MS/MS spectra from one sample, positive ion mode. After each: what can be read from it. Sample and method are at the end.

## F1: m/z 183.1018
(81.071, 27) <C6H9+ (loss of C4H6O3)>
(83.086, 9) <C6H11+ (loss of C4H4O3)>
(95.086, 44) <C7H11+ (loss of C3H4O3)>
(105.034, 11) <C7H5O+ (loss of C3H10O2)>
(107.086, 30) <C8H11+ (loss of C2H4O3)>
(109.102, 14) <C8H13+ (loss of C2H2O3)>
(113.964, 9)
(119.086, 13) <C9H11+ (loss of CH2O2 + H2O)>
(121.102, 12) <C9H13+ (loss of CH2O3)>
(123.045, 10) <C7H7O2+ (loss of C3H8O)>
(123.081, 100) <C8H11O+ (loss of C2H4O2)>
(123.117, 53)
(125.097, 20) <C8H13O+ (loss of C2H2O2)>
(137.097, 22) <C9H13O+ (loss of CH2O2)>
(147.117, 11)
(165.091, 17) <C10H13O2+ (loss of H2O)>
(165.128, 20)
(183.102, 20) <C10H15O3+ precursor>
Result: Likely formula C10H14O3 ([M+H]+, ion C10H15O3+). Confidence 0.83. tR 13.1 min.

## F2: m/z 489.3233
(81.071, 44) <C6H9+>
(95.086, 64) <C7H11+>
(107.086, 66) <C8H11+>
(109.102, 60) <C8H13+>
(119.086, 59) <C9H11+>
(121.102, 50) <C9H13+>
(133.102, 67) <C10H13+>
(145.102, 52) <C11H13+>
(147.117, 50) <C11H15+>
(159.117, 76) <C12H15+>
(161.133, 100) <C12H17+>
(173.133, 90) <C13H17+>
(175.149, 66) <C13H19+>
(187.148, 62) <C14H19+>
(371.259, 45) <C24H35O3+ (loss of C5H10O3)>
(407.296, 48) <C28H39O2+ (loss of CH6O4)>
(425.306, 77) <C28H41O3+ (loss of CH2O2 + H2O)>
(441.301, 42) <C28H41O4+ (loss of CH4O2)>
Result: Likely formula C29H44O6 ([M+H]+, ion C29H45O6+). Confidence 0.78. tR 13.2 min.
Possible structures for C29H44O6 [M+H]+ (probability): 0.28 CC1(C)CCC2(C(=O)O)CCC3=C(CCC4C3(C)CCC3C4(C)CC(O)C(O)C3(C)C(=O)O)C2C1; 0.72 something else

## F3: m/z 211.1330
(71.050, 9) <C4H7O+ (loss of C8H12O2)>
(81.071, 13) <C6H9+ (loss of C6H10O3)>
(93.071, 9) <C7H9+ (loss of C5H10O3)>
(95.086, 16) <C7H11+ (loss of C5H8O3)>
(105.034, 24) <C7H5O+ (loss of C5H14O2)>
(107.086, 17) <C8H11+ (loss of C4H8O3)>
(109.102, 13) <C8H13+ (loss of C4H6O3)>
(119.086, 16) <C9H11+ (loss of C3H8O3)>
(123.081, 15) <C8H11O+ (loss of C4H8O2)>
(123.117, 15) <C9H15+ (loss of C3H4O3)>
(133.102, 28) <C10H13+ (loss of C2H6O3)>
(147.117, 36) <C11H15+ (loss of CH2O2 + H2O)>
(151.112, 100) <C10H15O+ (loss of C2H4O2)>
(165.128, 16) <C11H17O+ (loss of CH2O2)>
(175.112, 18) <C12H15O+ (loss of 2 H2O)>
(183.139, 24) <C11H19O2+ (loss of CO)>
(193.123, 28) <C12H17O2+ (loss of H2O)>
(211.133, 11) <C12H19O3+ precursor>
Result: Likely formula C12H18O3 ([M+H]+, ion C12H19O3+). Confidence 0.84. tR 13.1 min.

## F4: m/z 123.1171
(55.055, 4)
(67.055, 40) <C5H7+ (loss of C4H8)>
(79.019, 5)
(79.055, 54) <C6H7+ (loss of C3H8)>
(81.071, 100) <C6H9+ (loss of C3H6)>
(93.071, 4) <C7H9+ (loss of C2H6)>
(95.050, 33)
(95.086, 41) <C7H11+ (loss of C2H4)>
(105.034, 9)
(123.117, 43) <C9H15+ precursor>
Result: Composition C9H15+; not identified further. Confidence 1.00. tR 13.2 min.

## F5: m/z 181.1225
(93.071, 7) <C7H9+ (loss of C4H8O2)>
(95.086, 4)
(107.086, 6) <C8H11+ (loss of C3H6O2)>
(121.065, 4)
(121.102, 24) <C9H13+ (loss of C2H4O2)>
(123.081, 100) <C8H11O+ (loss of C3H6O)>
(125.060, 3)
(135.081, 3)
(135.117, 7) <C10H15+ (loss of CH2O2)>
(139.076, 3)
(163.076, 3)
(163.112, 6) <C11H15O+ (loss of H2O)>
(181.123, 13) <C11H17O2+ precursor>
Result: Composition C11H17O2+; not identified further. Confidence 1.00. tR 13.1 min.

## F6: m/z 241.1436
(81.071, 10) <C6H9+ (loss of C7H12O4)>
(93.070, 8) <C7H9+ (loss of C6H12O4)>
(95.086, 15) <C7H11+ (loss of C6H10O4)>
(99.081, 7) <C6H11O+ (loss of C7H10O3)>
(107.086, 8) <C8H11+ (loss of C5H10O4)>
(109.102, 8) <C8H13+ (loss of C5H8O4)>
(111.081, 7) <C7H11O+ (loss of C6H10O3)>
(119.086, 9) <C9H11+ (loss of C4H10O4)>
(121.102, 28) <C9H13+ (loss of C4H8O4)>
(123.081, 100) <C8H11O+ (loss of C5H10O3)>
(139.112, 8) <C9H15O+ (loss of C4H6O3)>
(159.117, 9) <C12H15+ (loss of CH6O4)>
(163.112, 12) <C11H15O+ (loss of C2H6O3)>
(165.091, 38) <C10H13O2+ (loss of C3H8O2)>
(177.128, 8) <C12H17O+ (loss of CH2O2 + H2O)>
(183.102, 15) <C10H15O3+ (loss of C3H6O)>
(223.134, 8) <C13H19O3+ (loss of H2O)>
(223.169, 6)
Result: Likely formula C13H20O4 ([M+H]+, ion C13H21O4+). Confidence 0.79. tR 13.2 min.

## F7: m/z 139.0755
(55.055, 3) <C4H7+ (loss of C4H4O2)>
(67.055, 2) <C5H7+ (loss of C3H4O2)>
(69.034, 3) <C4H5O+ (loss of C4H6O)>
(69.071, 4) <C5H9+ (loss of C3H2O2)>
(79.055, 4) <C6H7+ (loss of C2H4O2)>
(81.071, 3) <C6H9+ (loss of C2H2O2)>
(83.050, 7) <C5H7O+ (loss of C3H4O)>
(91.055, 2) <C7H7+ (loss of CH4O2)>
(93.071, 13) <C7H9+ (loss of CH2O2)>
(95.050, 7) <C6H7O+ (loss of C2H4O)>
(95.086, 6) <C7H11+ (loss of CO2)>
(97.065, 15) <C6H9O+ (loss of C2H2O)>
(111.045, 2) <C6H7O2+ (loss of C2H4)>
(111.081, 3) <C7H11O+ (loss of CO)>
(121.029, 4)
(121.065, 5) <C8H9O+ (loss of H2O)>
(121.102, 12)
(139.076, 100) <C8H11O2+ precursor>
Result: Composition C8H11O2+; not identified further. May be an in-source fragment. Confidence 1.00. tR 13.1 min.

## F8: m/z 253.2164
(69.071, 81) <C5H9+ (loss of C11H20O2)>
(81.071, 94) <C6H9+ (loss of C10H20O2)>
(83.086, 74) <C6H11+ (loss of C10H18O2)>
(93.070, 48) <C7H9+ (loss of C9H20O2)>
(95.086, 100) <C7H11+ (loss of C9H18O2)>
(97.102, 64) <C7H13+ (loss of C9H16O2)>
(107.086, 54) <C8H11+ (loss of C8H18O2)>
(109.102, 64) <C8H13+ (loss of C8H16O2)>
(119.086, 53) <C9H11+ (loss of C7H18O2)>
(121.102, 92) <C9H13+ (loss of C7H16O2)>
(123.081, 47) <C8H11O+ (loss of C8H18O)>
(123.117, 43) <C9H15+ (loss of C7H14O2)>
(133.101, 48) <C10H13+ (loss of C6H16O2)>
(135.117, 73) <C10H15+ (loss of C6H14O2)>
(147.117, 50)
(217.123, 55)
(217.195, 56) <C16H25+ (loss of 2 H2O)>
(235.133, 46)
Result: Composition C16H29O2+; not identified further. Confidence 1.00. tR 13.2 min.

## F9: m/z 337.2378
(69.071, 49) <C5H9+>
(81.071, 88) <C6H9+>
(93.071, 60) <C7H9+>
(95.086, 93) <C7H11+>
(107.086, 100) <C8H11+>
(109.102, 98) <C8H13+>
(119.086, 57) <C9H11+>
(121.102, 73) <C9H13+>
(123.081, 81) <C8H11O+>
(123.117, 76) <C9H15+>
(125.097, 52) <C8H13O+>
(133.101, 54) <C10H13+>
(137.096, 51) <C9H13O+>
(143.107, 50) <C8H15O2+ (loss of C12H18O2)>
(147.117, 50) <C11H15+ (loss of C9H18O4)>
(153.091, 72) <C9H13O2+ (loss of C11H20O2)>
(159.117, 70) <C12H15+ (loss of C8H18O4)>
(319.245, 67)
Result: Composition C20H33O4+; not identified further. Confidence 1.00. tR 13.2 min.

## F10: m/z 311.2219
(67.055, 32) <C5H7+>
(81.071, 65) <C6H9+>
(83.086, 38) <C6H11+>
(93.071, 47) <C7H9+>
(95.086, 56) <C7H11+>
(97.065, 42) <C6H9O+>
(97.102, 30) <C7H13+>
(99.081, 44) <C6H11O+>
(107.086, 100) <C8H11+>
(109.102, 44) <C8H13+>
(111.081, 33) <C7H11O+>
(119.086, 32) <C9H11+ (loss of C9H20O4)>
(121.102, 41) <C9H13+ (loss of C9H18O4)>
(123.081, 55) <C8H11O+ (loss of C10H20O3)>
(125.097, 82) <C8H13O+ (loss of C10H18O3)>
(133.102, 39) <C10H13+ (loss of C8H18O4)>
(147.117, 32) <C11H15+ (loss of C7H16O4)>
(275.201, 74) <C18H27O2+ (loss of 2 H2O)>
Result: Composition C18H31O4+; not identified further. Class: Fatty Acyls. Confidence 1.00. tR 13.2 min.

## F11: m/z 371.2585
(73.048, 8)
(81.071, 6) <C6H9+>
(91.058, 9)
(95.086, 7) <C7H11+>
(97.065, 6) <C6H9O+>
(101.060, 6) <C5H9O2+>
(107.086, 7) <C8H11+>
(109.102, 6) <C8H13+>
(121.102, 10) <C9H13+>
(157.102, 6) <C12H13+>
(159.117, 8) <C12H15+>
(211.149, 7) <C16H19+ (loss of C8H16O3)>
(229.159, 6) <C16H21O+ (loss of C8H14O2)>
(259.170, 6) <C17H23O2+ (loss of C7H12O)>
(285.011, 10)
(335.238, 21) <C24H31O+ (loss of 2 H2O)>
(353.248, 58) <C24H33O2+ (loss of H2O)>
(371.259, 100) <C24H35O3+ precursor>
Result: Composition C24H35O3+; not identified further. Confidence 1.00. tR 13.1 min.

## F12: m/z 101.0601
(55.055, 100) <C4H7+ (loss of CH2O2)>
(59.050, 35) <C3H7O+ (loss of C2H2O)>
(59.061, 10)
(60.045, 3)
(83.050, 98) <C5H7O+ (loss of H2O)>
(101.060, 48) <C5H9O2+ precursor>
Result: Composition C5H9O2+; not identified further. Class: Lactones. Confidence 1.00. tR 13.2 min.

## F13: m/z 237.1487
(95.086, 21) <C7H11+ (loss of C7H10O3)>
(99.045, 13) <C5H7O2+ (loss of C9H14O)>
(107.086, 22) <C8H11+ (loss of C6H10O3)>
(109.102, 20) <C8H13+ (loss of C6H8O3)>
(119.086, 30) <C9H11+ (loss of C5H10O3)>
(121.102, 26) <C9H13+ (loss of C5H8O3)>
(123.081, 100) <C8H11O+ (loss of C6H10O2)>
(135.044, 14) <C8H7O2+ (loss of C6H14O)>
(135.117, 62) <C10H15+ (loss of C4H6O3)>
(137.096, 55) <C9H13O+ (loss of C5H8O2)>
(159.117, 87) <C12H15+ (loss of C2H6O3)>
(161.060, 21)
(177.092, 13) <C11H13O2+ (loss of C3H8O)>
(177.128, 59) <C12H17O+ (loss of C2H4O2)>
(179.107, 58) <C11H15O2+ (loss of C3H6O)>
(191.107, 18) <C12H15O2+ (loss of C2H6O)>
(219.139, 28) <C14H19O2+ (loss of H2O)>
(237.149, 28) <C14H21O3+ precursor>
Result: Composition C14H21O3+; not identified further. Confidence 1.00. tR 13.2 min.

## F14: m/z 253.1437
(81.071, 60) <C6H9+ (loss of C8H12O4)>
(83.086, 45) <C6H11+ (loss of C8H10O4)>
(93.071, 56) <C7H9+ (loss of C7H12O4)>
(95.086, 62) <C7H11+ (loss of C7H10O4)>
(107.086, 69) <C8H11+ (loss of C6H10O4)>
(109.102, 49) <C8H13+ (loss of C6H8O4)>
(119.086, 51) <C9H11+ (loss of C5H10O4)>
(121.065, 58) <C8H9O+ (loss of C6H12O3)>
(121.102, 50) <C9H13+ (loss of C5H8O4)>
(123.081, 78) <C8H11O+ (loss of C6H10O3)>
(123.117, 48) <C9H15+ (loss of C5H6O4)>
(133.102, 46) <C10H13+ (loss of C4H8O4)>
(137.097, 55) <C9H13O+ (loss of C5H8O3)>
(147.117, 74) <C11H15+ (loss of C3H6O4)>
(175.112, 53) <C12H15O+ (loss of C2H6O3)>
(189.128, 59) <C13H17O+ (loss of CH2O2 + H2O)>
(217.123, 100) <C14H17O2+ (loss of 2 H2O)>
(235.133, 69) <C14H19O3+ (loss of H2O)>
Result: Composition C14H21O4+; not identified further. Confidence 0.99. tR 13.1 min.

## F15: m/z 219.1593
(57.034, 5) <C3H5O+ (loss of C8H18O3)>
(57.071, 100) <C4H9+ (loss of C7H14O4)>
(67.055, 7) <C5H7+ (loss of C6H16O4)>
(89.060, 6) <C4H9O2+ (loss of C7H14O2)>
(109.102, 17) <C8H13+ (loss of C3H10O4)>
(127.112, 49) <C8H15O+ (loss of C3H8O3)>
(145.122, 9) <C8H17O2+ (loss of C3H6O2)>
(201.149, 20) <C11H21O3+ (loss of H2O)>
Result: Lipid MG 8:0 (C11H22O4, [M+H]+), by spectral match. tR 13.2 min.

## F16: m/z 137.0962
(67.055, 31) <C5H7+ (loss of C4H6O)>
(69.070, 5) <C5H9+ (loss of C4H4O)>
(79.055, 10) <C6H7+ (loss of C3H6O)>
(81.071, 81) <C6H9+ (loss of C3H4O)>
(90.948, 4)
(91.055, 23) <C7H7+ (loss of C2H6O)>
(93.071, 39) <C7H9+ (loss of C2H4O)>
(94.042, 5)
(95.050, 13) <C6H7O+ (loss of C3H6)>
(95.086, 100) <C7H11+ (loss of C2H2O)>
(109.065, 26) <C7H9O+ (loss of C2H4)>
(109.102, 32) <C8H13+ (loss of CO)>
(119.050, 8)
(119.086, 9) <C9H11+ (loss of H2O)>
(122.037, 7)
(137.096, 84) <C9H13O+ precursor>
Result: Composition C9H13O+; not identified further. Confidence 1.00. tR 13.1 min.

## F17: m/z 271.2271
(69.071, 90) <C5H9+>
(81.071, 78) <C6H9+ (loss of C10H22O3)>
(83.086, 83) <C6H11+ (loss of C10H20O3)>
(93.071, 49) <C7H9+ (loss of C9H22O3)>
(95.086, 100) <C7H11+ (loss of C9H20O3)>
(97.065, 43) <C6H9O+ (loss of C10H22O2)>
(97.102, 76) <C7H13+ (loss of C9H18O3)>
(107.086, 52) <C8H11+ (loss of C8H20O3)>
(109.102, 72) <C8H13+ (loss of C8H18O3)>
(111.081, 50) <C7H11O+ (loss of C9H20O2)>
(115.076, 50)
(119.086, 53) <C9H11+ (loss of C7H20O3)>
(121.102, 85) <C9H13+ (loss of C7H18O3)>
(123.081, 45)
(123.117, 44) <C9H15+ (loss of C7H16O3)>
(133.102, 48) <C10H13+ (loss of C6H18O3)>
(135.117, 63) <C10H15+ (loss of C6H16O3)>
(147.117, 59) <C11H15+ (loss of C5H16O3)>
Result: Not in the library, but it fragments like FA 18:2;O offset by -26.0157 = -C2H2. So [M+H]+ of C16H30O3. The link is tentative. tR 13.2 min.

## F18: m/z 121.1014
(67.055, 5) <C5H7+ (loss of C4H6)>
(77.039, 3)
(79.055, 29) <C6H7+ (loss of C3H6)>
(84.961, 15)
(91.055, 35) <C7H7+ (loss of C2H6)>
(93.071, 95) <C7H9+ (loss of C2H4)>
(95.050, 22)
(103.055, 13)
(105.045, 8)
(105.070, 44) <C8H9+ (loss of CH4)>
(119.086, 6)
(121.102, 100) <C9H13+ precursor>
Result: Composition C9H13+; not identified further. Confidence 1.00. tR 13.1 min.
Possible structures for C9H14O [M+H-H2O]+ (probability): 0.13 2-methylocta-3,5,7-trien-2-ol, C=CC=CC=CC(C)(C)O; 0.09 nona-3,5,7-trien-2-ol, CC=CC=CC=CC(C)O; 0.04 2,6-dimethylhept-5-en-3-yn-2-ol, CC(C)=CC#CC(C)(C)O; 0.74 something else

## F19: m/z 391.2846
(81.071, 12) <C6H9+>
(95.086, 12) <C7H11+>
(109.102, 21) <C8H13+>
(135.117, 17) <C10H15+>
(145.101, 12) <C11H13+>
(147.117, 25) <C11H15+>
(149.024, 11) <C8H5O3+>
(149.133, 12) <C11H17+>
(159.117, 51) <C12H15+>
(161.133, 29) <C12H17+>
(173.133, 20) <C13H17+>
(199.149, 11) <C15H19+ (loss of C9H20O4)>
(213.164, 13) <C16H21+ (loss of C8H18O4)>
(220.097, 18)
(266.103, 13)
(319.243, 12) <C24H31+ (loss of H8O4)>
(337.253, 30) <C24H33O+ (loss of 3 H2O)>
(355.263, 100) <C24H35O2+ (loss of 2 H2O)>
Result: Composition C24H39O4+; not identified further. Confidence 1.00. tR 13.2 min.

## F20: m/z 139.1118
(55.055, 10) <C4H7+ (loss of C5H8O)>
(69.034, 11) <C4H5O+ (loss of C5H10)>
(69.071, 17) <C5H9+ (loss of C4H6O)>
(79.055, 16) <C6H7+ (loss of C3H8O)>
(81.071, 11) <C6H9+ (loss of C3H6O)>
(83.050, 29) <C5H7O+ (loss of C4H8)>
(83.086, 7) <C6H11+ (loss of C3H4O)>
(91.055, 9) <C7H7+ (loss of C2H8O)>
(93.071, 48) <C7H9+ (loss of C2H6O)>
(95.050, 31) <C6H7O+ (loss of C3H8)>
(95.086, 20) <C7H11+ (loss of C2H4O)>
(97.065, 61) <C6H9O+ (loss of C3H6)>
(111.045, 11)
(111.081, 12) <C7H11O+ (loss of C2H4)>
(121.029, 15)
(121.065, 16)
(121.102, 48) <C9H13+ (loss of H2O)>
(139.112, 100) <C9H15O+ precursor>
Result: Composition C9H15O+; not identified further. Confidence 1.00. tR 13.1 min.

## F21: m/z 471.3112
(81.071, 68) <C6H9+>
(93.071, 56) <C7H9+>
(95.086, 92) <C7H11+>
(105.070, 51) <C8H9+>
(107.086, 100) <C8H11+>
(109.102, 65) <C8H13+>
(119.086, 74) <C9H11+>
(121.102, 85) <C9H13+>
(133.102, 72) <C10H13+>
(145.102, 62) <C11H13+>
(147.117, 92) <C11H15+>
(149.133, 60) <C11H17+>
(159.117, 78) <C12H15+>
(161.133, 100) <C12H17+>
(165.091, 74) <C10H13O2+>
(173.133, 100) <C13H17+>
(175.149, 72) <C13H19+>
(187.149, 69) <C14H19+>
Result: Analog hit: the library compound | CC1(C(=O)O)CCC2(C)CCC3(C)C(=C2C1)CC(=O)C1C2(C)CCC(=O)C(C)(C)C2CCC13C | [M+H]+ | delta +1.9793 | +O -CH2. Formula C29H42O5, [M+H]+. The scaffold is a hypothesis. tR 13.2 min.

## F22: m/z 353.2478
(81.071, 36) <C6H9+>
(95.086, 12) <C7H11+>
(107.086, 11) <C8H11+>
(109.102, 13) <C8H13+>
(121.102, 18) <C9H13+>
(123.081, 13) <C8H11O+>
(123.117, 10) <C9H15+>
(127.076, 11) <C7H11O2+>
(137.097, 10) <C9H13O+>
(157.102, 32) <C12H13+ (loss of C12H20O2)>
(159.118, 10) <C12H15+ (loss of C12H18O2)>
(179.071, 26)
(183.117, 12) <C14H15+ (loss of C10H18O2)>
(197.133, 10) <C15H17+ (loss of C9H16O2)>
(211.149, 12) <C16H19+ (loss of C8H14O2)>
(225.165, 9) <C17H21+ (loss of C7H12O2)>
(335.237, 14)
(353.248, 100) <C24H33O2+ precursor>
Result: Composition C24H33O2+; not identified further. Confidence 0.91. tR 13.1 min.

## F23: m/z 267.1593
(81.071, 16) <C6H9+ (loss of C9H14O4)>
(95.086, 16) <C7H11+ (loss of C8H12O4)>
(98.985, 17)
(109.102, 13) <C8H13+ (loss of C7H10O4)>
(113.060, 35) <C6H9O2+ (loss of C9H14O2)>
(121.102, 21) <C9H13+ (loss of C6H10O4)>
(123.045, 100) <C7H7O2+ (loss of C8H16O2)>
(123.081, 30) <C8H11O+ (loss of C7H12O3)>
(133.102, 12) <C10H13+ (loss of C5H10O4)>
(137.096, 15) <C9H13O+ (loss of C6H10O3)>
(149.060, 29) <C9H9O2+ (loss of C6H14O2)>
(163.076, 25) <C10H11O2+ (loss of C5H12O2)>
(163.112, 14) <C11H15O+ (loss of C4H8O3)>
(209.118, 56) <C12H17O3+ (loss of C3H6O)>
(221.154, 15) <C14H21O2+ (loss of CH2O2)>
(231.139, 15) <C15H19O2+ (loss of 2 H2O)>
(249.149, 49) <C15H21O3+ (loss of H2O)>
(249.186, 13)
Result: Composition C15H23O4+; not identified further. Confidence 1.00. tR 13.1 min.

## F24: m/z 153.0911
(69.071, 25) <C5H9+ (loss of C4H4O2)>
(79.055, 26) <C6H7+ (loss of C3H6O2)>
(83.050, 18) <C5H7O+ (loss of C4H6O)>
(93.034, 22) <C6H5O+ (loss of C3H8O)>
(93.071, 89) <C7H9+ (loss of C2H4O2)>
(95.050, 55) <C6H7O+ (loss of C3H6O)>
(95.086, 29) <C7H11+ (loss of C2H2O2)>
(97.065, 30) <C6H9O+ (loss of C3H4O)>
(107.050, 22) <C7H7O+ (loss of C2H6O)>
(107.086, 70) <C8H11+ (loss of CH2O2)>
(109.102, 38) <C8H13+ (loss of CO2)>
(111.045, 44) <C6H7O2+ (loss of C3H6)>
(111.081, 100) <C7H11O+ (loss of C2H2O)>
(125.060, 41) <C7H9O2+ (loss of C2H4)>
(125.097, 23) <C8H13O+ (loss of CO)>
(135.081, 29) <C9H11O+ (loss of H2O)>
(135.117, 52)
(153.091, 69) <C9H13O2+ precursor>
Result: Composition C9H13O2+; not identified further. Confidence 1.00. tR 13.1 min.

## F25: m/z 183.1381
(67.055, 11) <C5H7+ (loss of C6H12O2)>
(81.071, 34) <C6H9+ (loss of C5H10O2)>
(85.066, 10) <C5H9O+ (loss of C6H10O)>
(95.086, 51) <C7H11+ (loss of C4H8O2)>
(105.034, 13)
(107.086, 36) <C8H11+ (loss of C3H8O2)>
(109.102, 19) <C8H13+ (loss of C3H6O2)>
(113.964, 9)
(119.086, 13) <C9H11+ (loss of C2H8O2)>
(121.102, 12) <C9H13+ (loss of C2H6O2)>
(123.045, 13)
(123.081, 100) <C8H11O+ (loss of C3H8O)>
(123.117, 64) <C9H15+ (loss of C2H4O2)>
(125.097, 23) <C8H13O+ (loss of C3H6O)>
(137.096, 20) <C9H13O+ (loss of C2H6O)>
(147.117, 10) <C11H15+ (loss of 2 H2O)>
(165.092, 12)
(165.128, 17) <C11H17O+ (loss of H2O)>
Result: Composition C11H19O2+; not identified further. Confidence 1.00. tR 13.1 min.

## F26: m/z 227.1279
(67.055, 18) <C5H7+ (loss of C7H12O4)>
(71.050, 16) <C4H7O+ (loss of C8H12O3)>
(85.065, 100) <C5H9O+ (loss of C7H10O3)>
(107.086, 24) <C8H11+ (loss of C4H8O4)>
(109.065, 50) <C7H9O+ (loss of C5H10O3)>
(111.045, 24) <C6H7O2+ (loss of C6H12O2)>
(119.086, 15) <C9H11+ (loss of C3H8O4)>
(121.102, 53) <C9H13+ (loss of C3H6O4)>
(123.081, 69) <C8H11O+ (loss of C4H8O3)>
(131.086, 59) <C10H11+ (loss of C2H8O4)>
(139.112, 15) <C9H15O+ (loss of C3H4O3)>
(145.102, 33) <C11H13+ (loss of CH6O4)>
(149.096, 90) <C10H13O+ (loss of C2H6O3)>
(163.112, 42) <C11H15O+ (loss of CH2O2 + H2O)>
(167.107, 46) <C10H15O2+ (loss of C2H4O2)>
(169.086, 55) <C9H13O3+ (loss of C3H6O)>
(191.107, 75) <C12H15O2+ (loss of 2 H2O)>
(209.118, 43) <C12H17O3+ (loss of H2O)>
Result: Composition C12H19O4+; not identified further. Confidence 1.00. tR 13.2 min.

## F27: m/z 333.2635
(67.055, 48) <C5H7+>
(69.071, 16) <C5H9+>
(81.071, 100) <C6H9+>
(83.086, 13) <C6H11+>
(93.070, 15) <C7H9+>
(95.086, 78) <C7H11+>
(107.086, 15) <C8H11+>
(109.102, 44) <C8H13+>
(121.102, 28) <C9H13+>
(123.117, 62) <C9H15+>
(133.101, 13) <C10H13+>
(135.117, 18) <C10H15+ (loss of C8H22O5)>
(137.133, 21) <C10H17+ (loss of C8H20O5)>
(139.112, 14) <C9H15O+ (loss of C9H22O4)>
(149.133, 15) <C11H17+ (loss of C7H20O5)>
(173.133, 13) <C13H17+ (loss of C5H20O5)>
(261.222, 23) <C18H29O+ (loss of H8O4)>
(279.232, 56) <C18H31O2+ (loss of 3 H2O)>
Result: Likely formula C18H36O5 ([M+H]+, ion C18H37O5+). Confidence 0.98. tR 13.1 min.
Possible structures for C18H36O5 [M+H]+ (probability): 0.05 CCCCCC(O)C(O)CC(O)CCCCCCCCC(=O)O (in silico); 0.04 9,10,13-trihydroxystearic acid, CCCCCC(O)CCC(O)C(O)CCCCCCCC(=O)O; 0.03 9,12,13-trihydroxyoctadecanoic acid, CCCCCC(O)C(O)CCC(O)CCCCCCCC(=O)O (in silico); 0.88 something else

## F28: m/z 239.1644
(81.071, 24) <C6H9+ (loss of C8H14O3)>
(93.071, 17) <C7H9+ (loss of C7H14O3)>
(95.086, 34) <C7H11+ (loss of C7H12O3)>
(99.081, 17) <C6H11O+ (loss of C8H12O2)>
(107.086, 16) <C8H11+ (loss of C6H12O3)>
(109.102, 25) <C8H13+ (loss of C6H10O3)>
(113.060, 17) <C6H9O2+ (loss of C8H14O)>
(119.086, 22) <C9H11+ (loss of C5H12O3)>
(121.102, 31) <C9H13+ (loss of C5H10O3)>
(123.081, 100) <C8H11O+ (loss of C6H12O2)>
(161.133, 29) <C12H17+ (loss of C2H6O3)>
(163.112, 21) <C11H15O+ (loss of C3H8O2)>
(179.107, 20)
(181.087, 20)
(193.098, 25)
(203.144, 19) <C14H19O+ (loss of 2 H2O)>
(221.154, 36) <C14H21O2+ (loss of H2O)>
(239.164, 26) <C14H23O3+ precursor>
Result: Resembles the [M+H-H2O]+ spectrum of 5-hydroxyculmorin (CC1(C)C(O)CCC2(C)C3C(O)CC2(C)C(O)C31, m/z 237.1849); the precursor differs by +O -CH2. That gives C14H23O3+. The link is tentative. tR 13.1 min.

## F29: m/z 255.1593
(81.071, 14) <C6H9+ (loss of C8H14O4)>
(95.086, 25) <C7H11+ (loss of C7H12O4)>
(97.065, 17) <C6H9O+ (loss of C8H14O3)>
(101.060, 28) <C5H9O2+ (loss of C9H14O2)>
(109.102, 28) <C8H13+ (loss of C6H10O4)>
(119.086, 25) <C9H11+ (loss of C5H12O4)>
(121.102, 18) <C9H13+ (loss of C5H10O4)>
(123.081, 46) <C8H11O+ (loss of C6H12O3)>
(135.117, 58) <C10H15+ (loss of C4H8O4)>
(137.096, 69) <C9H13O+ (loss of C5H10O3)>
(141.091, 16) <C8H13O2+ (loss of C6H10O2)>
(159.117, 92) <C12H15+ (loss of C2H8O4)>
(177.128, 100) <C12H17O+ (loss of C2H6O3)>
(179.107, 51) <C11H15O2+ (loss of C3H8O2)>
(201.128, 14) <C14H17O+ (loss of 3 H2O)>
(209.154, 13)
(219.138, 38) <C14H19O2+ (loss of 2 H2O)>
(237.149, 41) <C14H21O3+ (loss of H2O)>
Result: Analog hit: 7-methylidene-10-oxo-4-propan-2-ylundec-5-enoic acid | C=C(C=CC(CCC(=O)O)C(C)C)CCC(C)=O | [M+H]+ | delta +1.9793 | +O -CH2. Formula C14H22O4, [M+H]+. The formula is firmer than the structure. tR 13.2 min.

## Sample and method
Source: Mus musculus
Instrument: Q-Exactive
Study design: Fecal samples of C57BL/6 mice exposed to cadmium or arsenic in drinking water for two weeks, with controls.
Strain: C57BL/6
Medium: drinking water
Time: 2 weeks exposure
Material: feces
Method: nanoLC Q-Exactive positive DDA
Data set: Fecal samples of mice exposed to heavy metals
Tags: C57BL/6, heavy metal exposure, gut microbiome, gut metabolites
